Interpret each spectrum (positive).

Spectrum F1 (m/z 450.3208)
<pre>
mz=107.086; i=51; assignment=C8H11+
mz=119.086; i=41; assignment=C9H11+
mz=339.268; i=112; assignment=C24H35O+ (loss of C2H9NO4)
mz=414.300; i=1000; assignment=C26H40NO3+ (loss of 2 H2O)
mz=415.303; i=299
mz=432.311; i=49; assignment=C26H42NO4+ (loss of H2O)
</pre>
[M+H]+ of C26H43NO5: Glycoursodeoxycholic acid, CC(CCC(=O)NCC(=O)O)C1CCC2C3C(O)CC4CC(O)CCC4(C)C3CCC12C, or an isomer much like it. Class: Steroids and steroid derivatives. (p = 0.97). tR 8.5 min.

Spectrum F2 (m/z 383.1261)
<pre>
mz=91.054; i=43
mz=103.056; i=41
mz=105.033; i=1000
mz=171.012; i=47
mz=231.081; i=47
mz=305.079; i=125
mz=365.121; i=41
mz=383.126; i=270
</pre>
No confident match or formula. tR 8.8 min.

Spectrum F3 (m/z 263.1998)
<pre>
mz=79.054; i=185; assignment=C6H7+ (loss of C11H20O2)
mz=81.070; i=302; assignment=C6H9+ (loss of C11H18O2)
mz=91.054; i=313; assignment=C7H7+ (loss of C10H20O2)
mz=93.070; i=496; assignment=C7H9+ (loss of C10H18O2)
mz=95.085; i=204; assignment=C7H11+ (loss of C10H16O2)
mz=101.059; i=90; assignment=C5H9O2+ (loss of C12H18)
mz=105.070; i=220; assignment=C8H9+ (loss of C9H18O2)
mz=107.085; i=344; assignment=C8H11+ (loss of C9H16O2)
mz=109.101; i=112; assignment=C8H13+ (loss of C9H14O2)
mz=119.084; i=84
mz=121.101; i=1000; assignment=C9H13+ (loss of C8H14O2)
mz=122.104; i=103
mz=135.117; i=193; assignment=C10H15+ (loss of C7H12O2)
mz=147.117; i=114; assignment=C11H15+ (loss of C6H12O2)
mz=149.132; i=868; assignment=C11H17+ (loss of C6H10O2)
mz=150.136; i=84
mz=163.149; i=111; assignment=C12H19+ (loss of C5H8O2)
mz=203.179; i=79; assignment=C15H23+ (loss of C2H4O2)
mz=207.136; i=82
mz=227.177; i=92
mz=246.090; i=395
mz=263.199; i=253; assignment=precursor
</pre>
Ion formula C17H27O2+; adduct and structure open. (p = 1.00). tR 8.7 min.

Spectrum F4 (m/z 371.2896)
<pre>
mz=60.045; i=61; assignment=C2H6NO+
mz=81.070; i=82; assignment=C6H9+
mz=84.081; i=108; assignment=C5H10N+
mz=102.091; i=1000; assignment=C5H12NO+
mz=109.101; i=277; assignment=C8H13+
mz=123.117; i=185; assignment=C9H15+
mz=140.143; i=91; assignment=C9H18N+
mz=141.127; i=88; assignment=C9H17O+
mz=153.103; i=101; assignment=C8H13N2O+
mz=158.154; i=61; assignment=C9H20NO+
mz=186.148; i=48; assignment=C10H20NO2+ (loss of C10H19NO2)
mz=196.133; i=337; assignment=C11H18NO2+ (loss of C9H21NO2)
mz=209.165; i=94; assignment=C12H21N2O+ (loss of C8H18O3)
mz=214.144; i=111; assignment=C11H20NO3+ (loss of C9H19NO)
mz=227.176; i=68; assignment=C12H23N2O2+ (loss of C8H16O2)
mz=335.268; i=970; assignment=C20H35N2O2+ (loss of 2 H2O)
mz=336.273; i=134
mz=353.279; i=362; assignment=C20H37N2O3+ (loss of H2O)
mz=354.285; i=72
</pre>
Likely formula C20H38N2O4 ([M+H]+, ion C20H39N2O4+). Class: Carboxylic acids and derivatives. (p = 0.89). tR 8.4 min.

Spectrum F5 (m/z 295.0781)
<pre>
mz=91.054; i=1000; assignment=C7H7+
mz=92.058; i=59
mz=105.035; i=50
mz=105.070; i=42; assignment=C8H9+ (loss of C10H6O2S)
mz=191.085; i=332; assignment=C15H11+ (loss of C3H4O2S)
mz=192.091; i=92
mz=202.078; i=97
mz=203.084; i=73
mz=215.085; i=82; assignment=C17H11+ (loss of CH4O2S)
mz=216.092; i=86
mz=219.080; i=151; assignment=C16H11O+ (loss of C2H4OS)
mz=220.087; i=147; assignment=C16H12O+•
mz=249.072; i=42; assignment=C17H13S+ (loss of CH2O2)
mz=277.068; i=57; assignment=C18H13OS+ (loss of H2O)
mz=295.078; i=117; assignment=precursor
</pre>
Ion formula C18H15O2S+; adduct and structure open. This ion alone may not settle the call. (p = 0.95). tR 8.6 min.

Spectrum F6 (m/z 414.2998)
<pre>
mz=76.040; i=52; assignment=C2H6NO2+
mz=81.071; i=95; assignment=C6H9+
mz=93.070; i=91; assignment=C7H9+
mz=95.085; i=85; assignment=C7H11+
mz=105.069; i=101; assignment=C8H9+
mz=107.086; i=100; assignment=C8H11+
mz=109.101; i=79; assignment=C8H13+
mz=119.086; i=108; assignment=C9H11+
mz=121.101; i=77; assignment=C9H13+
mz=131.086; i=47; assignment=C10H11+
mz=133.100; i=68; assignment=C10H13+
mz=135.117; i=80; assignment=C10H15+
mz=145.101; i=70; assignment=C11H13+
mz=147.116; i=97; assignment=C11H15+
mz=158.082; i=46
mz=159.117; i=61; assignment=C12H15+
mz=161.133; i=67; assignment=C12H17+
mz=187.146; i=38
mz=215.180; i=53; assignment=C16H23+ (loss of C10H17NO3)
mz=321.258; i=78; assignment=C24H33+ (loss of C2H7NO3)
mz=339.268; i=208; assignment=C24H35O+ (loss of C2H5NO2)
mz=414.300; i=1000; assignment=precursor
</pre>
Ion formula C26H40NO3+; adduct and structure open. Class: Steroids and steroid derivatives. May be an in-source fragment. (p = 1.00) Co-elutes with F1, which gives this ion as a fragment: possibly formed in the source. tR 8.5 min.

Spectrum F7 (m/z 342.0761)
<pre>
mz=69.070; i=63
mz=158.976; i=1000; assignment=C7H5Cl2+ (loss of C8H13N3O2)
mz=159.981; i=46
mz=160.973; i=336
mz=342.076; i=352; assignment=precursor
</pre>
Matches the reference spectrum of Propiconazole. Formula C15H17Cl2N3O2, ion [M+H]+, structure Clc1cc(Cl)ccc1C1(Cn2cncn2)OCC(CCC)O1. Stereochemistry is not determined. Compound class: Benzenoids / Benzene and substituted derivatives. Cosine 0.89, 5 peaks. tR 8.6 min.

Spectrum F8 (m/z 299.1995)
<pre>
mz=93.070; i=39; assignment=C7H9+
mz=95.087; i=26
mz=105.044; i=25
mz=105.070; i=79; assignment=C8H9+ (loss of C12H18O2)
mz=115.055; i=70; assignment=C9H7+ (loss of C11H20O2)
mz=119.087; i=36
mz=129.069; i=45; assignment=C10H9+ (loss of C10H18O2)
mz=130.077; i=42
mz=131.085; i=94; assignment=C10H11+ (loss of C10H16O2)
mz=141.070; i=35; assignment=C11H9+ (loss of C9H18O2)
mz=143.085; i=42; assignment=C11H11+ (loss of C9H16O2)
mz=145.102; i=549; assignment=C11H13+ (loss of C9H14O2)
mz=146.105; i=28
mz=167.086; i=36; assignment=C13H11+ (loss of C7H16O2)
mz=169.101; i=29; assignment=C13H13+ (loss of C7H14O2)
mz=171.115; i=25
mz=183.115; i=54
mz=196.124; i=36
mz=197.131; i=54
mz=299.199; i=1000; assignment=precursor
</pre>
Ion formula C20H27O2+; adduct and structure open. (p = 1.00). tR 8.5 min.
Structure candidates, most likely first: CC(C)(O)c1ccc2c(c1)CCC1C(C)(C(=O)O)CCCC21C as [M+H-H2O]+, p=0.30; C=C(C)c1ccc2c(c1)CCC1C(C)(C(=O)O)CCCC21C as [M+H]+, p=0.14; CC(C)c1ccc2c(c1)C(O)CC1C(C)(C(=O)O)CCCC21C as [M+H-H2O]+, p=0.05; C=CCc1ccc2c(c1)CCC1C(C)(C(=O)O)CCCC21C as [M+H]+, p=0.05; other, p=0.46

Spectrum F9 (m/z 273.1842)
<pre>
mz=91.054; i=197; assignment=C7H7+ (loss of C11H18O2)
mz=105.069; i=52; assignment=C8H9+ (loss of C10H16O2)
mz=115.054; i=60; assignment=C9H7+ (loss of C9H18O2)
mz=116.062; i=101; assignment=C9H8+•
mz=129.069; i=48; assignment=C10H9+ (loss of C8H16O2)
mz=131.085; i=1000; assignment=C10H11+ (loss of C8H14O2)
mz=132.089; i=86
mz=145.101; i=93; assignment=C11H13+ (loss of C7H12O2)
</pre>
Ion formula C18H25O2+; adduct and structure open. (p = 0.99). tR 8.7 min.

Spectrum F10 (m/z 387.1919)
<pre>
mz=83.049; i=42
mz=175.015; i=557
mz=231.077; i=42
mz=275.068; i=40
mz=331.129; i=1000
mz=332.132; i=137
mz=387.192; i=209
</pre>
Unassigned. tR 8.8 min.

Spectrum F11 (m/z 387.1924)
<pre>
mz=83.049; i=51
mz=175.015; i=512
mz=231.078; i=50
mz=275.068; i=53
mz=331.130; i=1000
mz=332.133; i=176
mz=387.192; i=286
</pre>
No annotation. tR 8.8 min.

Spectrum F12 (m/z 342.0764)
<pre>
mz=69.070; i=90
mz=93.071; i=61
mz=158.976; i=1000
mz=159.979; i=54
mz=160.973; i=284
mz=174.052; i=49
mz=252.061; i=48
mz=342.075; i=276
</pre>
No confident match or formula. tR 8.7 min.

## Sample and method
Species: Streptomyces sp. BRA-346
Instrument: ESI-qQTOF Impact II
Study design: Streptomyces sp. BRA-346 was cultured in A1 medium with or without chemical elicitors to induce epoxyketone peptide production. Crude ethyl acetate extracts and 50% methanol C8 fractions were compared by UPLC-MS/MS and molecular networking.
Treatment: sodium butyrate
Medium: A1 medium
Dose: 50 uM
Dataset: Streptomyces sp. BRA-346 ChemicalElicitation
